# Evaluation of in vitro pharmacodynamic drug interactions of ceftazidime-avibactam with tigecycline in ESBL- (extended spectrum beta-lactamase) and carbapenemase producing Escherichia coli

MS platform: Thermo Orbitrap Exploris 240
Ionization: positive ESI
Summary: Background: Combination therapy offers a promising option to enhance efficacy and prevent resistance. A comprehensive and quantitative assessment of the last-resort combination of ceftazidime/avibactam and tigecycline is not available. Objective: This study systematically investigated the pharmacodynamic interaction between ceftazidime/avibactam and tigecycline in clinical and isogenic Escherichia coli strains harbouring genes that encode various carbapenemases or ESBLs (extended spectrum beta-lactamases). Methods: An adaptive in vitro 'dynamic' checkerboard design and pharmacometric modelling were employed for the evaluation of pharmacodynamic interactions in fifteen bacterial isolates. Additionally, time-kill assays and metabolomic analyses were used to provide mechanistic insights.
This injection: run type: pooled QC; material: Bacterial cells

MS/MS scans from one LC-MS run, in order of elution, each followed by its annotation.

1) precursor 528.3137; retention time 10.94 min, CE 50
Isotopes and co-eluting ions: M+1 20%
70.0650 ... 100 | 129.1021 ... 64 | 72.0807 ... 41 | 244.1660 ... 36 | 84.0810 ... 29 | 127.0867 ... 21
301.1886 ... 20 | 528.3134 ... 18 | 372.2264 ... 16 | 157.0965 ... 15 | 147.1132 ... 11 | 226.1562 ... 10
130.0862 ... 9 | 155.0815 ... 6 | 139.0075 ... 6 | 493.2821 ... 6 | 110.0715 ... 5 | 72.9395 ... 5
Ion C23H42N7O7+, likely [M+H]+ of C23H41N7O7; structure open. Class: Polypeptides.
Peak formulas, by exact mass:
  70.0650 C4H8N+
  72.0807 C4H10N+
  84.0810 C5H10N+
  110.0715 C5H8N3+
  127.0867 C6H11N2O+
  129.1021 C6H13N2O+
  130.0862 C6H12NO2+
  147.1132 C6H15N2O2+
  155.0815 C7H11N2O2+
  157.0965 C7H13N2O2+
  244.1660 C11H22N3O3+
  528.3134 precursor

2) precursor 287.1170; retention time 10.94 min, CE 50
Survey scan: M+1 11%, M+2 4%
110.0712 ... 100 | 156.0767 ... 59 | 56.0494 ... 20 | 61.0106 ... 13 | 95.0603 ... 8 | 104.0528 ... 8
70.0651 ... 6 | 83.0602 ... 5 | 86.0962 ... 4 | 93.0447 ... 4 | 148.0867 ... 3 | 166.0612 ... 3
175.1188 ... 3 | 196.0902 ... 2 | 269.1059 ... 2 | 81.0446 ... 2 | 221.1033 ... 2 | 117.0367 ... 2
Ion C11H19N4O3S+, likely [M+H]+ of C11H18N4O3S; structure open. Class: Carboxylic acids and derivatives.
Possible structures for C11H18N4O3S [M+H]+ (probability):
  methionylhistidine, CSCCC(N)C(=O)NC(Cc1cnc[nH]1)C(=O)O, p=0.52
  other, p=0.48
Peak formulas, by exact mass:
  56.0494 C3H6N+
  61.0106 C2H5S+
  70.0651 C4H8N+
  83.0602 C4H7N2+
  86.0962 C5H12N+
  95.0603 C5H7N2+
  104.0528 C4H10NS+
  110.0712 C5H8N3+
  156.0767 C6H10N3O2+

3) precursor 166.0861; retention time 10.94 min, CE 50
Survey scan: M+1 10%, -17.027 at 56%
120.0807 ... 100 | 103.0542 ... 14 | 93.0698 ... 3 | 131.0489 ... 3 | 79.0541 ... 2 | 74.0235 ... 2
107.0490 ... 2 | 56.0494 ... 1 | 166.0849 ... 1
Level 2: Phenylalanine | C9H11NO2 | [M+H]+ | NC(Cc1ccccc1)C(=O)O. Class: Organic acids and derivatives > Carboxylic acids and derivatives.
Peak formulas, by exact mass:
  79.0541 C6H7+ loss of C3H5NO2
  93.0698 C7H9+ loss of C2H3NO2
  103.0542 C8H7+ loss of CH5NO2
  107.0490 C7H7O+ loss of C2H5NO
  120.0807 C8H10N+ loss of CH2O2
  131.0489 C9H7O+ loss of H2O + NH3
  166.0849 precursor

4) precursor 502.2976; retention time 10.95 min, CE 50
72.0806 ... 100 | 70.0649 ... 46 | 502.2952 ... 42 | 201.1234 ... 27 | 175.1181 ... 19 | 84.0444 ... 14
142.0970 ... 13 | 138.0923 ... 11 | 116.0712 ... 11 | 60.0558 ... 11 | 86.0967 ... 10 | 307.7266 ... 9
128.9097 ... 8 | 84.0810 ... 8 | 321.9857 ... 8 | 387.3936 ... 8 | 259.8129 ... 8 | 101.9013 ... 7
Ion C21H40N7O7+, likely [M+H]+ of C21H39N7O7; structure open. Class: Polypeptides.
Possible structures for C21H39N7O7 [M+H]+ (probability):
  CC(C)C(NC(=O)C(N)CCC(=O)O)C(=O)NC(C(=O)NC(CCCNC(=N)N)C(=O)O)C(C)C (in silico), p=0.10
  CC(C)C(N)C(=O)NC(CCC(=O)O)C(=O)NC(C(=O)NC(CCCNC(=N)N)C(=O)O)C(C)C (in silico), p=0.06
  other, p=0.84
Peak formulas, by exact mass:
  70.0649 C4H8N+
  72.0806 C4H10N+
  84.0444 C4H6NO+
  84.0810 C5H10N+
  86.0967 C5H12N+
  116.0712 C5H10NO2+
  142.0970 C6H12N3O+
  175.1181 C6H15N4O2+
  201.1234 C9H17N2O3+
  502.2952 precursor

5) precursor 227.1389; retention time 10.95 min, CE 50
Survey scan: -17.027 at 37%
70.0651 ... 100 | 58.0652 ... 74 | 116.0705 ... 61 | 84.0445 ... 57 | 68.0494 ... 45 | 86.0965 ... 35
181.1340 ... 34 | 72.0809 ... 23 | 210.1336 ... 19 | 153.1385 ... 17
Ion C11H19N2O3+, likely [M+H]+ of C11H18N2O3; structure open. Class: Carboxylic acids and derivatives.
Peak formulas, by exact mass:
  58.0652 C3H8N+
  68.0494 C4H6N+
  70.0651 C4H8N+
  72.0809 C4H10N+
  84.0445 C4H6NO+
  86.0965 C5H12N+
  116.0705 C5H10NO2+
  153.1385 C9H17N2+ loss of C2H2O3
  181.1340 C10H17N2O+ loss of CH2O2

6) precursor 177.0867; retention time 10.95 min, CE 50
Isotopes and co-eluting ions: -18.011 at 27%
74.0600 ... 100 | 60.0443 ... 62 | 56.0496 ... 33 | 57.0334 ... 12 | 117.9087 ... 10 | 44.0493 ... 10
Ion C6H13N2O4+, likely [M+H]+ of C6H12N2O4; structure open. Class: Carboxylic acids and derivatives.
Possible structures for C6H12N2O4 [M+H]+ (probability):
  H-Thr-Gly-OH, CC(O)C(N)C(=O)NCC(=O)O, p=0.19
  Glycyl-dl-threonine, CC(O)C(NC(=O)CN)C(=O)O, p=0.12
  H-ser-ala-oh, CC(NC(=O)C(N)CO)C(=O)O, p=0.04
  CNC(CO)C(=O)NCC(=O)O (in silico), p=0.03
  other, p=0.62
Peak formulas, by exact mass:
  44.0493 C2H6N+
  56.0496 C3H6N+
  57.0334 C3H5O+
  60.0443 C2H6NO+
  74.0600 C3H8NO+

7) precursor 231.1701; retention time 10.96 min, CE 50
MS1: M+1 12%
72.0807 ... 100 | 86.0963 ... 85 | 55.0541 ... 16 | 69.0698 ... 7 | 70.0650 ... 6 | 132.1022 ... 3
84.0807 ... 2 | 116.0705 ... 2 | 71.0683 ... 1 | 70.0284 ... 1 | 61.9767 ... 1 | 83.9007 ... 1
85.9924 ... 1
ValylIsoleucine, C11H22N2O3, [M+H]+, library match (level 2). SMILES CCC(C)C(NC(=O)C(N)C(C)C)C(=O)O No standard was run, so an isomer is possible. (Carboxylic acids and derivatives).
Peak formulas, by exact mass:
  55.0541 C4H7+
  70.0650 C4H8N+
  72.0807 C4H10N+
  84.0807 C5H10N+
  86.0963 C5H12N+
  116.0705 C5H10NO2+
  132.1022 C6H14NO2+ loss of C5H9NO

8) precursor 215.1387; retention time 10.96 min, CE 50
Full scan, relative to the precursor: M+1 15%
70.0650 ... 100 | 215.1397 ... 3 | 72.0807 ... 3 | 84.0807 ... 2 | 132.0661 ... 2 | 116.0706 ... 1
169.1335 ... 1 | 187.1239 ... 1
C10H18N2O3, [M+H]+: H-Pro-Val-OH or an isomer (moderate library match). CC(C)C(NC(=O)C1CCCN1)C(=O)O. Compound class: Organic acids and derivatives > Carboxylic acids and derivatives.
Peak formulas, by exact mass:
  70.0650 C4H8N+
  72.0807 C4H10N+
  84.0807 C5H10N+
  116.0706 C5H10NO2+ loss of C5H9NO
  169.1335 C9H17N2O+ loss of CH2O2
  215.1397 precursor

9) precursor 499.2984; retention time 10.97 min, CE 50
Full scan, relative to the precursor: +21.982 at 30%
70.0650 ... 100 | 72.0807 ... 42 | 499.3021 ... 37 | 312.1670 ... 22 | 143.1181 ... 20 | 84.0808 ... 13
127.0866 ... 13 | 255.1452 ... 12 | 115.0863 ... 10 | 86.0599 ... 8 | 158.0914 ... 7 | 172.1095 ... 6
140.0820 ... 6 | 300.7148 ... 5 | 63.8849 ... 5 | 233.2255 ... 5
Ion C21H39N8O6+, likely [M+H]+ of C21H38N8O6; structure open. Class: Polypeptides.
Peak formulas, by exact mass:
  70.0650 C4H8N+
  72.0807 C4H10N+
  84.0808 C5H10N+
  86.0599 C4H8NO+
  115.0863 C5H11N2O+
  127.0866 C6H11N2O+
  140.0820 C6H10N3O+
  143.1181 C7H15N2O+
  158.0914 C6H12N3O2+
  255.1452 C11H19N4O3+
  312.1670 C13H22N5O4+
  499.3021 precursor

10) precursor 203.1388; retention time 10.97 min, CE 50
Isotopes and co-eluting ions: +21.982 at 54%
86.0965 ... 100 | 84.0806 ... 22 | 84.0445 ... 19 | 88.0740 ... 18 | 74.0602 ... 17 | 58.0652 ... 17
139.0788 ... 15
Ion formula C9H19N2O3+; adduct and structure open.
Peak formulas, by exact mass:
  58.0652 C3H8N+
  74.0602 C3H8NO+
  84.0445 C4H6NO+
  84.0806 C5H10N+
  86.0965 C5H12N+

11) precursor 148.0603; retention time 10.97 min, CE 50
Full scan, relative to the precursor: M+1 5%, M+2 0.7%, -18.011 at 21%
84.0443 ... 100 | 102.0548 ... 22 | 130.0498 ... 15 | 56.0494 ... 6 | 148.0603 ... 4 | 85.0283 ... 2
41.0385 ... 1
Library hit: glutamic acid; C5H9NO4; [M+H]+; NC(CCC(=O)O)C(=O)O. (Organic acids and derivatives > Carboxylic acids and derivatives).
Peak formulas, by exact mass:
  56.0494 C3H6N+ loss of C2H4O4
  84.0443 C4H6NO+ loss of CH2O2 + H2O
  85.0283 C4H5O2+ loss of CH5NO2
  102.0548 C4H8NO2+ loss of CH2O2
  130.0498 C5H8NO3+ loss of H2O
  148.0603 precursor

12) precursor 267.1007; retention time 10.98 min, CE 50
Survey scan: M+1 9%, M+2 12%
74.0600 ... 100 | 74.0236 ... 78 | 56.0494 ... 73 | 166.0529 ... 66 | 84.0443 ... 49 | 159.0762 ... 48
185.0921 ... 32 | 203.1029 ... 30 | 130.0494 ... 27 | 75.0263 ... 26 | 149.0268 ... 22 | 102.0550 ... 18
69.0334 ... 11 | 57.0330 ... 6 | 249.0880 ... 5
Ion C9H19N2O5S+, likely [M+H]+ of C9H18N2O5S; structure open. Class: Carboxylic acids and derivatives.
Possible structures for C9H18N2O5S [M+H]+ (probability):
  CC(O)C(N)C(=O)NC(CCS(C)=O)C(=O)O, p=0.31
  other, p=0.69
Peak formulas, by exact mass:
  56.0494 C3H6N+
  57.0330 C3H5O+
  69.0334 C4H5O+
  74.0236 C2H4NO2+
  74.0600 C3H8NO+
  84.0443 C4H6NO+
  102.0550 C4H8NO2+
  130.0494 C5H8NO3+
  149.0268 C5H9O3S+
  159.0762 C6H11N2O3+
  166.0529 C5H12NO3S+
  185.0921 C8H13N2O3+ loss of CH6O2S
  203.1029 C8H15N2O4+ loss of CH4OS

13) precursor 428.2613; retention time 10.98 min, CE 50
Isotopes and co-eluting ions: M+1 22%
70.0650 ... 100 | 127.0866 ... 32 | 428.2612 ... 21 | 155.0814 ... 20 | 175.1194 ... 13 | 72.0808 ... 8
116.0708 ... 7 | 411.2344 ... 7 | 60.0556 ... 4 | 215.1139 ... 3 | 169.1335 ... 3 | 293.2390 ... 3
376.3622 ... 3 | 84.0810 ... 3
Ion C18H34N7O5+, likely [M+H]+ of C18H33N7O5; structure open. Class: Polypeptides.
Possible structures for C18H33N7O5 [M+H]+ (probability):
  CC(C)C(N)C(=O)NCC(=O)N1CCCC1C(=O)NC(CCCNC(=N)N)C(=O)O (in silico), p=0.11
  other, p=0.89
Peak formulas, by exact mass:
  70.0650 C4H8N+
  72.0808 C4H10N+
  116.0708 C5H10NO2+
  127.0866 C6H11N2O+
  155.0814 C7H11N2O2+
  175.1194 C6H15N4O2+
  411.2344 C18H31N6O5+ loss of NH3
  428.2612 precursor

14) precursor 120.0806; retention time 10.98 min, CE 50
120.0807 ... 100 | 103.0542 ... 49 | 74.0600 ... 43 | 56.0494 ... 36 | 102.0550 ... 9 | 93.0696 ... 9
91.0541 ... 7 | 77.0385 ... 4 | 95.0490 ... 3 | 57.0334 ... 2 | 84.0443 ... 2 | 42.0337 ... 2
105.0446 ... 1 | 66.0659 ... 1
Ion formula C8H10N+; adduct and structure open. May be an in-source fragment.
Peak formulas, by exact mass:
  56.0494 C3H6N+ loss of C5H4
  77.0385 C6H5+ loss of C2H5N
  91.0541 C7H7+ loss of CH3N
  93.0696 C7H9+ loss of HCN
  103.0542 C8H7+ loss of NH3
  120.0807 precursor

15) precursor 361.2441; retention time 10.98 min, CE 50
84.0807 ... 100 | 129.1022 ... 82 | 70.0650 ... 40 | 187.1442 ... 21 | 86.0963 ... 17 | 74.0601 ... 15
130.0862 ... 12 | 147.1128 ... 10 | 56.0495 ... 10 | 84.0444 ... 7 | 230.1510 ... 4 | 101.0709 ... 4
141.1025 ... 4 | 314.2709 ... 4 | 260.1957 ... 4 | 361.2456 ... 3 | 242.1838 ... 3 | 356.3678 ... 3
Ion C16H33N4O5+, likely [M+H]+ of C16H32N4O5; structure open. Class: Polypeptides.
Possible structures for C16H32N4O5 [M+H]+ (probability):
  Thr-Lys-Leu, CC(C)CC(NC(=O)C(CCCCN)NC(=O)C(N)C(C)O)C(=O)O, p=0.27
  Thr-Lys-Ile, CCC(C)C(NC(=O)C(CCCCN)NC(=O)C(N)C(C)O)C(=O)O, p=0.05
  other, p=0.68
Peak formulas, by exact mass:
  56.0495 C3H6N+
  70.0650 C4H8N+
  74.0601 C3H8NO+
  84.0444 C4H6NO+
  84.0807 C5H10N+
  86.0963 C5H12N+
  101.0709 C4H9N2O+
  129.1022 C6H13N2O+
  130.0862 C6H12NO2+
  147.1128 C6H15N2O2+
  187.1442 C9H19N2O2+
  361.2456 precursor

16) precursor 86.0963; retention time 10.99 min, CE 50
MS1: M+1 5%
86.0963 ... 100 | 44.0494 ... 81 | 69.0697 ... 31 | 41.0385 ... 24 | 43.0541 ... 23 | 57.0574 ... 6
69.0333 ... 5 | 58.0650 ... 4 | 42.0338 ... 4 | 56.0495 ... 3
Ion formula C5H12N+; adduct and structure open. May be an in-source fragment.
Peak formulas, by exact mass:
  41.0385 C3H5+ loss of C2H7N
  42.0338 C2H4N+ loss of C3H8
  43.0541 C3H7+ loss of C2H5N
  44.0494 C2H6N+ loss of C3H6
  58.0650 C3H8N+ loss of C2H4
  69.0697 C5H9+ loss of NH3
  86.0963 precursor

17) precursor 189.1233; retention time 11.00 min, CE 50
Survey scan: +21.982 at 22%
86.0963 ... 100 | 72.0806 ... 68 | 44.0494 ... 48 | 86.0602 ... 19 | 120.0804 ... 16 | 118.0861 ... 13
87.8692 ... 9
Ion formula C8H17N2O3+; adduct and structure open. Class: Carboxylic acids and derivatives. May be an in-source fragment.
Peak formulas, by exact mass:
  44.0494 C2H6N+
  72.0806 C4H10N+
  86.0602 C4H8NO+
  86.0963 C5H12N+
  118.0861 C5H12NO2+ loss of C3H5NO

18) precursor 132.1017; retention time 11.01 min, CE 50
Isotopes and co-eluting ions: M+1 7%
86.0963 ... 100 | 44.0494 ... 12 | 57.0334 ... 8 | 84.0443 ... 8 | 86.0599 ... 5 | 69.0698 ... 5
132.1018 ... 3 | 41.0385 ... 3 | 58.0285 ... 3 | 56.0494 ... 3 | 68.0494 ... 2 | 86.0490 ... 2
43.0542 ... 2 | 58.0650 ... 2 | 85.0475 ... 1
Tentative: Leucine (C6H13NO2, [M+H]+), CC(C)CC(N)C(=O)O, or a close isomer. The spectrum does not separate it from Norleucine (CCCCC(N)C(=O)O). Compound class: Organic acids and derivatives > Carboxylic acids and derivatives.
Peak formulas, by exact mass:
  41.0385 C3H5+ loss of C3H9NO2
  43.0542 C3H7+ loss of C3H7NO2
  44.0494 C2H6N+ loss of C4H8O2
  69.0698 C5H9+ loss of CH5NO2
  86.0963 C5H12N+ loss of CH2O2
  132.1018 precursor

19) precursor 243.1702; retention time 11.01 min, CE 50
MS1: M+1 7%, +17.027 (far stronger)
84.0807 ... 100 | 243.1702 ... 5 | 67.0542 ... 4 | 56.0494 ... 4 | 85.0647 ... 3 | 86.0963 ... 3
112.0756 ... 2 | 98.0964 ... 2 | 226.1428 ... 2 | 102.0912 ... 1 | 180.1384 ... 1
Ion formula C12H23N2O3+; adduct and structure open. Class: Carboxylic acids and derivatives.
Peak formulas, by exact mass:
  67.0542 C5H7+
  84.0807 C5H10N+
  243.1702 precursor

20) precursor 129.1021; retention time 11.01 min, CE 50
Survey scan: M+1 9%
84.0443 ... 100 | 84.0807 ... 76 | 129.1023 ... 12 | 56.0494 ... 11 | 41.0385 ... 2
Ion formula C6H13N2O+; adduct and structure open. May be an in-source fragment.
Peak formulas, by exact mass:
  56.0494 C3H6N+ loss of C3H7NO
  84.0443 C4H6NO+ loss of C2H7N
  84.0807 C5H10N+ loss of CH3NO
  129.1023 precursor

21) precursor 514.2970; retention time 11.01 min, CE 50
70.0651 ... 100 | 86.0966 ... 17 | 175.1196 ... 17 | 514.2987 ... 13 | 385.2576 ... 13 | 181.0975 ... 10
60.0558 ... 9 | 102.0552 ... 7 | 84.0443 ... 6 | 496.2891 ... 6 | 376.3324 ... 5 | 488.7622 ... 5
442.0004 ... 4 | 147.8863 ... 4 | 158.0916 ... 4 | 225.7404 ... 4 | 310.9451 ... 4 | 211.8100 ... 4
Ion C22H40N7O7+, likely [M+H]+ of C22H39N7O7; structure open. Class: Polypeptides.
Peak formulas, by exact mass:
  70.0651 C4H8N+
  84.0443 C4H6NO+
  86.0966 C5H12N+
  102.0552 C4H8NO2+
  158.0916 C6H12N3O2+
  175.1196 C6H15N4O2+
  181.0975 C9H13N2O2+
  514.2987 precursor

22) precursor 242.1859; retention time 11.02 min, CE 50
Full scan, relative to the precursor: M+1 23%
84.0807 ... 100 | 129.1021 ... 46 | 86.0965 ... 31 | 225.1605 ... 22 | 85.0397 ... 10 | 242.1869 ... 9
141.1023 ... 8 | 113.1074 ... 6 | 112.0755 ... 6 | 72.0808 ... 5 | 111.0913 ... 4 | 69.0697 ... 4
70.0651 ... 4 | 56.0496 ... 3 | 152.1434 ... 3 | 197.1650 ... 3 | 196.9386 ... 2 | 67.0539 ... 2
Ion C12H24N3O2+, likely [M+H]+ of C12H23N3O2; structure open.
Possible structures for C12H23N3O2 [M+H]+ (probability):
  3-(4-aminobutyl)-6-(2-methylpropyl)piperazine-2,5-dione, CC(C)CC1NC(=O)C(CCCCN)NC1=O, p=0.24
  3-(4-aminobutyl)-6-[(2S)-butan-2-yl]piperazine-2,5-dione, CCC(C)C1NC(=O)C(CCCCN)NC1=O (in silico), p=0.04
  other, p=0.72
Peak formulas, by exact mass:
  72.0808 C4H10N+
  84.0807 C5H10N+
  85.0397 C3H5N2O+
  86.0965 C5H12N+
  111.0913 C6H11N2+
  112.0755 C6H10NO+
  113.1074 C6H13N2+
  129.1021 C6H13N2O+
  141.1023 C7H13N2O+
  225.1605 C12H21N2O2+ loss of NH3
  242.1869 precursor

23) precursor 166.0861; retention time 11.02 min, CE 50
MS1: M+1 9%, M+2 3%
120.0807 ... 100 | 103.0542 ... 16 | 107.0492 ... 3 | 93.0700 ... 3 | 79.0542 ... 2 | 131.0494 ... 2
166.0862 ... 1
[M+H]+ of Phenylalanine (C9H11NO2); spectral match. NC(Cc1ccccc1)C(=O)O. (Organic acids and derivatives / Carboxylic acids and derivatives).
Peak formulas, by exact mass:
  79.0542 C6H7+ loss of C3H5NO2
  93.0700 C7H9+ loss of C2H3NO2
  103.0542 C8H7+ loss of CH5NO2
  107.0492 C7H7O+ loss of C2H5NO
  120.0807 C8H10N+ loss of CH2O2
  131.0494 C9H7O+ loss of H2O + NH3
  166.0862 precursor

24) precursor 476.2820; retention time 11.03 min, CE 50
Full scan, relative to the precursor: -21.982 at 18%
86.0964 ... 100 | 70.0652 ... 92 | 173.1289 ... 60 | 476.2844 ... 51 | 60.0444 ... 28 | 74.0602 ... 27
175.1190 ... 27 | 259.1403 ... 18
Ion formula C19H38N7O7+; adduct and structure open.
Peak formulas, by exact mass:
  60.0444 C2H6NO+
  70.0652 C4H8N+
  74.0602 C3H8NO+
  86.0964 C5H12N+
  173.1289 C8H17N2O2+
  175.1190 C6H15N4O2+
  259.1403 C10H19N4O4+
  476.2844 precursor

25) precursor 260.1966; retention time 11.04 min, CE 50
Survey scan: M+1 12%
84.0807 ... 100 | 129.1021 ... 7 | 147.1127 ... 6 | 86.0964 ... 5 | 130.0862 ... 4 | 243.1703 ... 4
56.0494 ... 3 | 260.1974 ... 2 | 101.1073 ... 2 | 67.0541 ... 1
Level 2: H-Lys-Leu-OH | C12H25N3O3 | [M+H]+ | CC(C)CC(NC(=O)C(N)CCCCN)C(=O)O Stereochemistry is not determined. Belongs to Organic acids and derivatives > Carboxylic acids and derivatives.
Peak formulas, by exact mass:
  56.0494 C3H6N+
  67.0541 C5H7+
  84.0807 C5H10N+
  86.0964 C5H12N+
  101.1073 C5H13N2+
  129.1021 C6H13N2O+
  130.0862 C6H12NO2+
  147.1127 C6H15N2O2+
  243.1703 C12H23N2O3+ loss of NH3
  260.1974 precursor

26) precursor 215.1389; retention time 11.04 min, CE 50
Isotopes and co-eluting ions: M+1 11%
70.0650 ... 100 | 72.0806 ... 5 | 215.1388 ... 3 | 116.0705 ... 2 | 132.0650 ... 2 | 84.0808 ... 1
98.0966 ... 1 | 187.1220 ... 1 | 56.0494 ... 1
Ion formula C10H19N2O3+; adduct and structure open. Class: Carboxylic acids and derivatives. May be an in-source fragment.
Peak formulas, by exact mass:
  70.0650 C4H8N+
  72.0806 C4H10N+
  215.1388 precursor

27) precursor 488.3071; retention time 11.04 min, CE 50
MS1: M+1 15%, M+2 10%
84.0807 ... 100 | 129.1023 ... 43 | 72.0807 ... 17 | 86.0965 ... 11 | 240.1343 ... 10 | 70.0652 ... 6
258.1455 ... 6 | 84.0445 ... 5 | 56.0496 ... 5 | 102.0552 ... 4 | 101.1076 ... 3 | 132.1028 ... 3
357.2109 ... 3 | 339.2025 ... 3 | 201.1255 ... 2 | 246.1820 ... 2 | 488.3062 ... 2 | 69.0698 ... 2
Ion formula C22H42N5O7+; adduct and structure open.
Peak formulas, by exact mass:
  56.0496 C3H6N+
  70.0652 C4H8N+
  72.0807 C4H10N+
  84.0445 C4H6NO+
  84.0807 C5H10N+
  86.0965 C5H12N+
  129.1023 C6H13N2O+
  240.1343 C11H18N3O3+
  488.3062 precursor

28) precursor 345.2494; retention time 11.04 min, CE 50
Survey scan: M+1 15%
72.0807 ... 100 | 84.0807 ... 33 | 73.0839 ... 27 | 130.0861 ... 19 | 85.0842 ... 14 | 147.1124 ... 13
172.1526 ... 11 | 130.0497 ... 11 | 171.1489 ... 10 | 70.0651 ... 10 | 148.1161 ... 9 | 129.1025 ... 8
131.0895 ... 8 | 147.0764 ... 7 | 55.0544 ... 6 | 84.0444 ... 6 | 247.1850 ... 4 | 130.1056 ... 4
Ion C16H33N4O4+, likely [M+H]+ of C16H32N4O4; structure open. Class: Polypeptides.
Possible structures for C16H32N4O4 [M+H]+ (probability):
  valylvalyllysine, CC(C)C(N)C(=O)NC(C(=O)NC(CCCCN)C(=O)O)C(C)C, p=0.48
  other, p=0.52
Peak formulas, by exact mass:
  55.0544 C4H7+
  70.0651 C4H8N+
  72.0807 C4H10N+
  84.0444 C4H6NO+
  84.0807 C5H10N+
  129.1025 C6H13N2O+
  130.0497 C5H8NO3+
  130.0861 C6H12NO2+
  147.0764 C5H11N2O3+
  147.1124 C6H15N2O2+
  171.1489 C9H19N2O+

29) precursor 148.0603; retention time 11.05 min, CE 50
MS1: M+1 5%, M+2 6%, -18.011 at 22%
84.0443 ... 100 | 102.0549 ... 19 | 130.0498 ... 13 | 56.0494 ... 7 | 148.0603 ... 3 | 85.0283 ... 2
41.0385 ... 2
[M+H]+, C5H9NO4, NC(CCC(=O)O)C(=O)O, glutamic acid [level 2]. Compound class: Organic acids and derivatives / Carboxylic acids and derivatives.
Peak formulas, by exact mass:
  56.0494 C3H6N+ loss of C2H4O4
  84.0443 C4H6NO+ loss of CH2O2 + H2O
  85.0283 C4H5O2+ loss of CH5NO2
  102.0549 C4H8NO2+ loss of CH2O2
  130.0498 C5H8NO3+ loss of H2O
  148.0603 precursor
